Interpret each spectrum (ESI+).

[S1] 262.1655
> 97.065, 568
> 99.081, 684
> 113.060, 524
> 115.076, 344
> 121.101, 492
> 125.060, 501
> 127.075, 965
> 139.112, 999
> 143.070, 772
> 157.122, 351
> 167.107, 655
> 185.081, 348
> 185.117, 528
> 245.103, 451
Likely formula C12H20O5 ([M+NH4]+, ion C12H24NO5+). Confidence 0.98. Retention time: 4.7 min.
Peak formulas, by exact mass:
  97.065: C6H9O+ loss of C6H15NO4
  99.081: C6H11O+ loss of C6H13NO4
  113.060: C6H9O2+ loss of C6H15NO3
  115.076: C6H11O2+ loss of C6H13NO3
  121.101: C9H13+ loss of C3H11NO5
  125.060: C7H9O2+ loss of C5H15NO3
  127.075: C7H11O2+ loss of C5H13NO3
  139.112: C9H15O+ loss of C3H9NO4
  143.070: C7H11O3+ loss of C5H13NO2
  157.122: C9H17O2+ loss of C3H7NO3
  167.107: C10H15O2+ loss of C2H9NO3
  185.081: C9H13O4+ loss of C3H11NO
  185.117: C10H17O3+ loss of C2H7NO2

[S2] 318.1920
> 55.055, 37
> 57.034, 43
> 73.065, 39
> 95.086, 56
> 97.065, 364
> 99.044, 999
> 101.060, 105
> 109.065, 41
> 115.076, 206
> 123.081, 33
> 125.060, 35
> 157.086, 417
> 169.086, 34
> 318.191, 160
The ion is C15H28NO6+. Confidence 0.98. Retention time: 4.7 min.
Peak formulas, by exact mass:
  57.034: C3H5O+
  95.086: C7H11+
  97.065: C6H9O+
  99.044: C5H7O2+
  101.060: C5H9O2+
  109.065: C7H9O+
  115.076: C6H11O2+
  157.086: C8H13O3+ loss of C7H15NO3
  318.191: precursor

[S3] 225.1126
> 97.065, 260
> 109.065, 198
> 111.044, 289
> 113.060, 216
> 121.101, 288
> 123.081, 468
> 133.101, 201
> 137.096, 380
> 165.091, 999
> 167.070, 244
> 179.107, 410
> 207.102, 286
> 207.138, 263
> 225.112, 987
The ion is C12H17O4+. Confidence 1.00. Retention time: 4.7 min.
Peak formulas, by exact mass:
  97.065: C6H9O+ loss of C6H8O3
  109.065: C7H9O+ loss of C5H8O3
  111.044: C6H7O2+ loss of C6H10O2
  113.060: C6H9O2+ loss of C6H8O2
  121.101: C9H13+ loss of C3H4O4
  133.101: C10H13+ loss of C2H4O4
  137.096: C9H13O+ loss of C3H4O3
  165.091: C10H13O2+ loss of C2H4O2
  167.070: C9H11O3+ loss of C3H6O
  179.107: C11H15O2+ loss of CH2O2
  207.102: C12H15O3+ loss of H2O
  225.112: precursor

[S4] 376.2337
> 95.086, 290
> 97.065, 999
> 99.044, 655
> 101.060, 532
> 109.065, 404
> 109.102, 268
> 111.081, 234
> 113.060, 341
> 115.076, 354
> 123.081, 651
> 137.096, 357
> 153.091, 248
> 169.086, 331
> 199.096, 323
Likely formula C18H30O7 ([M+NH4]+, ion C18H34NO7+). Confidence 0.94. Retention time: 4.7 min.
Peak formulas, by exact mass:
  95.086: C7H11+
  97.065: C6H9O+
  99.044: C5H7O2+
  101.060: C5H9O2+
  109.065: C7H9O+
  109.102: C8H13+
  111.081: C7H11O+
  113.060: C6H9O2+
  115.076: C6H11O2+
  137.096: C9H13O+
  153.091: C9H13O2+
  169.086: C9H13O3+
  199.096: C10H15O4+ loss of C8H19NO3

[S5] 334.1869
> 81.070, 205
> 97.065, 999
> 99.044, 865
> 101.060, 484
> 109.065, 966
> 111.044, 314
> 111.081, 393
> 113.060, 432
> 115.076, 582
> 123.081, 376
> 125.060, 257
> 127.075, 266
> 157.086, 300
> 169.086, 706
Likely formula C15H24O7 ([M+NH4]+, ion C15H28NO7+). Confidence 0.91. Retention time: 4.7 min.
Peak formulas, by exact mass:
  81.070: C6H9+
  97.065: C6H9O+
  99.044: C5H7O2+
  101.060: C5H9O2+
  109.065: C7H9O+
  111.044: C6H7O2+
  111.081: C7H11O+
  113.060: C6H9O2+
  115.076: C6H11O2+
  125.060: C7H9O2+
  127.075: C7H11O2+
  157.086: C8H13O3+ loss of C7H15NO4
  169.086: C9H13O3+ loss of C6H15NO4

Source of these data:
Source given for the study: Cyanobacteria
MS platform: Q Exactive
Study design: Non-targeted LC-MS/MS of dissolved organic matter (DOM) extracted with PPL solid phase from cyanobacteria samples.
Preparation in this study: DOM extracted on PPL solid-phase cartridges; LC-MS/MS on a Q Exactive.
Extract: PPL solid phase extraction
Material: dissolved organic matter PPL extract
Study: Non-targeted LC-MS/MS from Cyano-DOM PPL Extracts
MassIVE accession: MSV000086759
